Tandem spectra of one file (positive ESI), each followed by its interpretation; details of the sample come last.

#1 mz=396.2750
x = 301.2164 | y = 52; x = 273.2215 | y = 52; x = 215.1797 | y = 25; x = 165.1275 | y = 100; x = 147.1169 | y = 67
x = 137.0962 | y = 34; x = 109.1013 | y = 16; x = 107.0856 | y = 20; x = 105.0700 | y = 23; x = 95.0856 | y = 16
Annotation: Composition C22H38NO5+; not identified further. (p = 1.00). Retention time: 10.2 min.

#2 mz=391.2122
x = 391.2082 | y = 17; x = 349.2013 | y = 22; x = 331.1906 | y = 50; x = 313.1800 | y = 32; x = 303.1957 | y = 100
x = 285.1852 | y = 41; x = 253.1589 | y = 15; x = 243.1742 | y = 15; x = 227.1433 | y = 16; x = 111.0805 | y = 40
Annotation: Composition C22H31O6+; not identified further. (p = 1.00). Retention time: 9.6 min.

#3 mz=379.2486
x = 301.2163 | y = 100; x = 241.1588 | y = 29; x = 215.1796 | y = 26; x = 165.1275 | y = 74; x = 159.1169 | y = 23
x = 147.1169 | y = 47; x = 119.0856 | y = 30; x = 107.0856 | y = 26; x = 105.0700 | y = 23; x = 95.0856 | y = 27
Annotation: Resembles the [M+H-H2O]+ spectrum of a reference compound (CC1CCC2(CO)C(C(=O)O)=CCCC2C1(C)CCC(CO)CCO, m/z 337.2373); the precursor differs by +C2H2O. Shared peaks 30, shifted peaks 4. That gives C22H35O5+. The scaffold is a hypothesis. Retention time: 9.7 min.

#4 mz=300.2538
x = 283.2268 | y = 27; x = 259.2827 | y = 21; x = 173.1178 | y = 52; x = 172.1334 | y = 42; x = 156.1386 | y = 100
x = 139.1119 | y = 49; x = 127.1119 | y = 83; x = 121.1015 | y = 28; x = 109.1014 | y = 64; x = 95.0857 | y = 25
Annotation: Composition C17H34NO3+; not identified further. (p = 0.99). Retention time: 10.1 min.

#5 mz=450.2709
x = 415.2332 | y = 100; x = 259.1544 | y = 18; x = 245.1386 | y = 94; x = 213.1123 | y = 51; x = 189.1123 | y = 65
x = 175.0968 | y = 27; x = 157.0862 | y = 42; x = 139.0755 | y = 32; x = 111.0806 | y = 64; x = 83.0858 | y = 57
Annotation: Ion C21H40NO9+, likely [M+NH4]+ of C21H36O9; structure open. Class: Glycerolipids. (p = 1.00). Retention time: 9.6 min.

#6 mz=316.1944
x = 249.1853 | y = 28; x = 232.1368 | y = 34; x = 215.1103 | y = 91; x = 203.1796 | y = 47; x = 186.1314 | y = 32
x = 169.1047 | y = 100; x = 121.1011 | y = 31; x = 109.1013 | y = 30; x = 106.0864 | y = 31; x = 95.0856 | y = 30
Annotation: Ion C16H30NO3S+, likely [M+H]+ of C16H29NO3S; structure open. (p = 0.83). Retention time: 9.9 min.

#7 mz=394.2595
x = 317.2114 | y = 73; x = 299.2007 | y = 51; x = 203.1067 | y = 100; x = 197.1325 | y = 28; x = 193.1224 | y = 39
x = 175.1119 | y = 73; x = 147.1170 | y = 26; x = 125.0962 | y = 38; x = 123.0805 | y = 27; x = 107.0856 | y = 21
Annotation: Ion C22H36NO5+, likely [M+NH4]+ of C22H32O5; structure open. (p = 0.99). Retention time: 9.9 min.

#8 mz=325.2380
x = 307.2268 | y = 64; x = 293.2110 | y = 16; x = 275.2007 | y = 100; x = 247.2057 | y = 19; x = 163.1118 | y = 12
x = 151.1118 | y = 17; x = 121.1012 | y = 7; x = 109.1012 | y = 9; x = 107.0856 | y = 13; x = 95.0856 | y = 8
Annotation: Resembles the [M+H-H2O]+ spectrum of FA 18:2;O3 (m/z 311.2217); the precursor differs by +CH2. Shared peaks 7, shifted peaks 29. Ion formula C19H33O4+. The scaffold is a hypothesis. Retention time: 9.7 min.

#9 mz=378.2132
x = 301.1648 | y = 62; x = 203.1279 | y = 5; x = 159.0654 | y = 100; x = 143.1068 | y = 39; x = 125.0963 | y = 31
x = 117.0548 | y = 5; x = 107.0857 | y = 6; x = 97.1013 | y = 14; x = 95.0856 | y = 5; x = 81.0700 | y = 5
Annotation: Ion C17H32NO8+, likely [M+NH4]+ of C17H28O8; structure open. (p = 0.99). Retention time: 9.5 min.

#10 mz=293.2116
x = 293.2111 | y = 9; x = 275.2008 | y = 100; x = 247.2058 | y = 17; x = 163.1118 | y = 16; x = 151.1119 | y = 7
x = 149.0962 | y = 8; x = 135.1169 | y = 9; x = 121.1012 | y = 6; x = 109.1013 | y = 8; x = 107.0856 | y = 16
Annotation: Composition C18H29O3+; not identified further. (p = 0.99). Retention time: 9.9 min.

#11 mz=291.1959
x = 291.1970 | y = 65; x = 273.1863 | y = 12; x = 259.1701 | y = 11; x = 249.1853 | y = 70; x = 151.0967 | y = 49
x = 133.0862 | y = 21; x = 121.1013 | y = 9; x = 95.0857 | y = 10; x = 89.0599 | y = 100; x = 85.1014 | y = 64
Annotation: Composition C18H27O3+; not identified further. (p = 1.00). Retention time: 10.2 min.

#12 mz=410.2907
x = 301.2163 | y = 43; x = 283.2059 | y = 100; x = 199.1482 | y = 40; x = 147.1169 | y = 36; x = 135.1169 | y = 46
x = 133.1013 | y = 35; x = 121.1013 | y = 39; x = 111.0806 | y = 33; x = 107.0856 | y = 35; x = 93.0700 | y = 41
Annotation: Ion C23H40NO5+, likely [M+NH4]+ of C23H36O5; structure open. (p = 0.96). Retention time: 10.2 min.

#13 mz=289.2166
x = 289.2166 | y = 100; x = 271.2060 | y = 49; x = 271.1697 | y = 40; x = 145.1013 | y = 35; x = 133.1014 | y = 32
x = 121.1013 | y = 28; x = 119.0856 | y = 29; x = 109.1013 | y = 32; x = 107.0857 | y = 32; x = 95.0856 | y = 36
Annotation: Composition C19H29O2+; not identified further. (p = 1.00). Retention time: 10.1 min.

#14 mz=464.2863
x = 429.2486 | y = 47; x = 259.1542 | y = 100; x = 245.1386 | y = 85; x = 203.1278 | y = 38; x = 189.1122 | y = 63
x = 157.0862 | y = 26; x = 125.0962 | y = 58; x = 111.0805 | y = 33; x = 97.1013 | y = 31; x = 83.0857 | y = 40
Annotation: Ion C22H42NO9+, likely [M+NH4]+ of C22H38O9; structure open. (p = 0.97). Retention time: 9.8 min.
Candidates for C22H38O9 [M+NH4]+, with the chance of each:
- COC(=O)CCCCCCCC(=O)OCC(O)COC(=O)CCCCCCCC(=O)O (in silico) (0.05)
- COC(=O)CCCCCCCC(=O)OC(CO)COC(=O)CCCCCCCC(=O)O (in silico) (0.04)
- COC(=O)CCCCCCCC(=O)OCC(CO)OC(=O)CCCCCCCC(=O)O (in silico) (0.04)
- other (0.87)

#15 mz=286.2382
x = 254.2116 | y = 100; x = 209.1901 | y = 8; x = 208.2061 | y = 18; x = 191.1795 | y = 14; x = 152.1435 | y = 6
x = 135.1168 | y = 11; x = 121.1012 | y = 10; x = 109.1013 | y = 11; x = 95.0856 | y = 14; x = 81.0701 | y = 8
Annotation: Composition C16H32NO3+; not identified further. (p = 1.00). Retention time: 10.0 min.

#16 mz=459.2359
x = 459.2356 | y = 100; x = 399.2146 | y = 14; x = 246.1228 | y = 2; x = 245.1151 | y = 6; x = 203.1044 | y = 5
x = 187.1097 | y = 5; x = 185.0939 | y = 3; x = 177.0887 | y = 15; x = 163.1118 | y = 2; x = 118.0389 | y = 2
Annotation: Ion C24H36NaO7+, likely [M+Na]+ of C24H36O7; structure open. (p = 0.99). Retention time: 10.2 min.

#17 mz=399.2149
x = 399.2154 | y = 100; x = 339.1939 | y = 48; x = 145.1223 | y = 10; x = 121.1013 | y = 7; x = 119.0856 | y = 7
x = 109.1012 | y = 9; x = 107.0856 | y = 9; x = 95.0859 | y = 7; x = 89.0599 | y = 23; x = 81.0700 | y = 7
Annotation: Ion C22H32NaO5+, likely [M+Na]+ of C22H32O5; structure open. (p = 0.98). Retention time: 10.0 min.

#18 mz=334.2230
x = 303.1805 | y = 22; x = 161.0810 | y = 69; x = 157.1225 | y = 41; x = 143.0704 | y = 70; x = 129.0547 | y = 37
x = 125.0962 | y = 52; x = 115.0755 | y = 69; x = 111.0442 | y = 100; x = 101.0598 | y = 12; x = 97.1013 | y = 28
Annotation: Composition C16H32NO6+; not identified further. (p = 1.00). Retention time: 10.0 min.

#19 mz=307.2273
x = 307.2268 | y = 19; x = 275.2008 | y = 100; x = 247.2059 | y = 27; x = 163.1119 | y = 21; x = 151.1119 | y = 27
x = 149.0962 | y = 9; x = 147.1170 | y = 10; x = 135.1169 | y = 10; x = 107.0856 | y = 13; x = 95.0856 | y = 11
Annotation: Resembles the [M+H-2H2O]+ spectrum of FA 18:2;O3 (m/z 293.2111); the precursor differs by +CH2. 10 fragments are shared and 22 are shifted. That gives C19H31O3+. The link is tentative. Retention time: 9.8 min.

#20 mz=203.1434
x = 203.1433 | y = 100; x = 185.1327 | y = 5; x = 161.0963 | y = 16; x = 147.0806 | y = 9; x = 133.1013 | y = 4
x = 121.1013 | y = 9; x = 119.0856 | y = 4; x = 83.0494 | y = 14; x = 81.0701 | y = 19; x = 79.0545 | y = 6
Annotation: Composition C14H19O+; not identified further. (p = 1.00). Retention time: 9.9 min.

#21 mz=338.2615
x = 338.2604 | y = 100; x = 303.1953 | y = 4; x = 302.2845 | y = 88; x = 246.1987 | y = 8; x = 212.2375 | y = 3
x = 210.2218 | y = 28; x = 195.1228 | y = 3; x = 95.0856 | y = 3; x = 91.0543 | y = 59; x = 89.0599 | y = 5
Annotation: Composition C21H37ClN+; not identified further. (p = 1.00). Retention time: 9.9 min.

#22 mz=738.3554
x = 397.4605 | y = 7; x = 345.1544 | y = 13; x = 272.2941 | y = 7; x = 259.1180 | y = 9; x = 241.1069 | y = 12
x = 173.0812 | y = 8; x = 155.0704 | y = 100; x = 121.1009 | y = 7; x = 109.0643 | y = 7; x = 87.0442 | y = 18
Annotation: Ion C33H56NO17+, likely [M+NH4]+ of C33H52O17; structure open. (p = 0.95). Retention time: 9.9 min.

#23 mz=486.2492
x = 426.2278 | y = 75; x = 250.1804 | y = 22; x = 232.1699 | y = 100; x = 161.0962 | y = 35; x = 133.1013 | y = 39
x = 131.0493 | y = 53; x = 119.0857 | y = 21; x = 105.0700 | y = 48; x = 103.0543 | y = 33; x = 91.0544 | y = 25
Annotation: Composition C27H36NO7+; not identified further. (p = 0.98). Retention time: 10.1 min.

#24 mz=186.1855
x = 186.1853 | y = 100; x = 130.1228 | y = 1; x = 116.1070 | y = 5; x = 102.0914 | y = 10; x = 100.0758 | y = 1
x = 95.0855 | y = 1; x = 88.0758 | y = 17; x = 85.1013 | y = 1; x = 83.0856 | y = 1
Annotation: Composition C11H24NO+; not identified further. (p = 1.00). Retention time: 9.7 min.

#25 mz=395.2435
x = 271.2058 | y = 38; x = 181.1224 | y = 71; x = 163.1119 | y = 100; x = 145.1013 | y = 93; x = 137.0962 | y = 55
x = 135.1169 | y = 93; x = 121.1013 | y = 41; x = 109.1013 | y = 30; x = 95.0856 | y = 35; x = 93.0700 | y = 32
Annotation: Composition C22H35O6+; not identified further. (p = 1.00). Retention time: 9.8 min.

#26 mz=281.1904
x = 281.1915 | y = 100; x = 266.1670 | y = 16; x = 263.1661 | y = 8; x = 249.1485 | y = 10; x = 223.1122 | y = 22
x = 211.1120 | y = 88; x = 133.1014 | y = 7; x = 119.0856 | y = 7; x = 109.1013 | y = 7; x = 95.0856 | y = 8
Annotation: Composition C20H25O+; not identified further. (p = 1.00). Retention time: 9.7 min.

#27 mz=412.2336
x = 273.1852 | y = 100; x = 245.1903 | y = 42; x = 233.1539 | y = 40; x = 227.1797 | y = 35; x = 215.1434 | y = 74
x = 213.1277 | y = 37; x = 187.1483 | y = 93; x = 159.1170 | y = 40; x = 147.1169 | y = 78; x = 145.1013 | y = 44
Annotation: Ion C21H34NO7+, likely [M+NH4]+ of C21H30O7; structure open. (p = 0.97). Retention time: 10.0 min.

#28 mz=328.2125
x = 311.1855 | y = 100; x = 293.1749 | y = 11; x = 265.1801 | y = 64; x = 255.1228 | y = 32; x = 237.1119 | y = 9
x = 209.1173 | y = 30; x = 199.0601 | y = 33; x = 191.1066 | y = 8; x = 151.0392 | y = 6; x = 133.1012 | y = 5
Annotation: Ion C17H30NO5+, likely [M+NH4]+ of C17H26O5; structure open. (p = 0.94). Retention time: 9.8 min.

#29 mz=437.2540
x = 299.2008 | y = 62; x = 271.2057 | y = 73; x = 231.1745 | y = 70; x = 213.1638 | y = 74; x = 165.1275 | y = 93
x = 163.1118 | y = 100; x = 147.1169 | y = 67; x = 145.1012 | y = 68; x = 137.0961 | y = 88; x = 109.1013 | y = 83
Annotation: Ion C24H37O7+, likely [M+H]+ of C24H36O7; structure open. (p = 0.71). Retention time: 10.1 min.

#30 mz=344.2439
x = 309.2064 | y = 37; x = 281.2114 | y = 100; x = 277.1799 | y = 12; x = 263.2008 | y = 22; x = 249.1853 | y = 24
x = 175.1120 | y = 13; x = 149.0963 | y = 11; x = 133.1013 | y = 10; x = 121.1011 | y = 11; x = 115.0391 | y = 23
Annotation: Ion C18H34NO5+, likely [M+NH4]+ of C18H30O5; structure open. (p = 0.99). Retention time: 9.8 min.

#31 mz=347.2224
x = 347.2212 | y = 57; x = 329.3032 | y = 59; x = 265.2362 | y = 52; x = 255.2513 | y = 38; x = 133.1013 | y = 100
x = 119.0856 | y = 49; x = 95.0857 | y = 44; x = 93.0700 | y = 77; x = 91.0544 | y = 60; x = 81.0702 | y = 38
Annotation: Ion C21H31O4+, likely [M+H]+ of C21H30O4; structure open. (p = 0.83). Retention time: 9.5 min.

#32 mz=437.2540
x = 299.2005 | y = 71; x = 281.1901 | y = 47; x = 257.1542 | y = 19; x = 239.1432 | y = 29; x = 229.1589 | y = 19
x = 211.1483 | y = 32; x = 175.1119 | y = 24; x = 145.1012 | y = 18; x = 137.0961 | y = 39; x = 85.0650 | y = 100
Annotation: Ion C24H37O7+, likely [M+H]+ of C24H36O7; structure open. (p = 0.77). Retention time: 9.8 min.

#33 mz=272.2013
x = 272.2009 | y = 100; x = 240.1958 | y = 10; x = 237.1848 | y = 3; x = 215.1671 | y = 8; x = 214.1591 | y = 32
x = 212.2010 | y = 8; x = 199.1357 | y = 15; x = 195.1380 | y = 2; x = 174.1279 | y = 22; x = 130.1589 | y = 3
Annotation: Composition C18H26NO+; not identified further. (p = 0.95). Retention time: 9.8 min.

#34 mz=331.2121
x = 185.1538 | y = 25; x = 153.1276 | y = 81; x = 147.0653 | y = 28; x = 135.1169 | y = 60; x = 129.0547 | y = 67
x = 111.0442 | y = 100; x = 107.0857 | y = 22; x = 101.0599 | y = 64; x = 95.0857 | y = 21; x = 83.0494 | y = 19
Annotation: Ion C17H31O6+, likely [M+H]+ of C17H30O6; structure open. (p = 0.98). Retention time: 9.8 min.

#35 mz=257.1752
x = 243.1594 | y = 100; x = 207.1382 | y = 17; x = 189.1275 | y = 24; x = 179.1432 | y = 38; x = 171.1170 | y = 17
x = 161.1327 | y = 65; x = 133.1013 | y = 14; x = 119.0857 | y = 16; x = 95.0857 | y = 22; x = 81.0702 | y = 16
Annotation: Composition C14H25O4+; not identified further. (p = 1.00). Retention time: 9.6 min.

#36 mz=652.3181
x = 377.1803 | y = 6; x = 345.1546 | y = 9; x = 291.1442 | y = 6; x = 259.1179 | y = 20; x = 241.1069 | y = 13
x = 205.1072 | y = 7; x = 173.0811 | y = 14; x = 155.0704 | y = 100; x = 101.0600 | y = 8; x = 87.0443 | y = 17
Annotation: Ion C29H50NO15+, likely [M+NH4]+ of C29H46O15; structure open. Class: Carboxylic acids and derivatives. (p = 0.92). Retention time: 9.7 min.
Candidates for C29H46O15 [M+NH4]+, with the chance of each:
- COC(=O)CC(C)OC(=O)CC(C)OC(=O)CC(C)OC(=O)CC(C)OC(=O)CC(C)OC(=O)CC(C)OC(=O)CC(C)O (in silico) (0.15)
- other (0.85)

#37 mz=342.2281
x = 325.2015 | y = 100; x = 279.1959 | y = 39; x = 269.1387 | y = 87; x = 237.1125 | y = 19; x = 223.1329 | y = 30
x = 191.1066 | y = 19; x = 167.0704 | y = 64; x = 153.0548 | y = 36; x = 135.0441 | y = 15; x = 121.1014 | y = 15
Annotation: Ion C18H32NO5+, likely [M+NH4]+ of C18H28O5; structure open. (p = 0.96). Retention time: 9.9 min.

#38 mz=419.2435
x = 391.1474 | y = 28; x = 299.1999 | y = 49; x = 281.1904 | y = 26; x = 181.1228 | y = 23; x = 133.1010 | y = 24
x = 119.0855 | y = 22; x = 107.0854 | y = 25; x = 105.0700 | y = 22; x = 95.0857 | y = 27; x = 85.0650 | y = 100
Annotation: Composition C24H35O6+; not identified further. (p = 1.00). Retention time: 9.8 min.

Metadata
Source given for the study: environmental samples
MS platform: Q Exactive
Preparation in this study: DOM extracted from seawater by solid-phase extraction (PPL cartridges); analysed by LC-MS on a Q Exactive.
Sample: method: Q Exactive LC-MS; setting: coral reef; material: coral reef seawater dissolved organic matter; extract: solid-phase extraction (PPL)
Project: DOM - Curacao Coral Reef
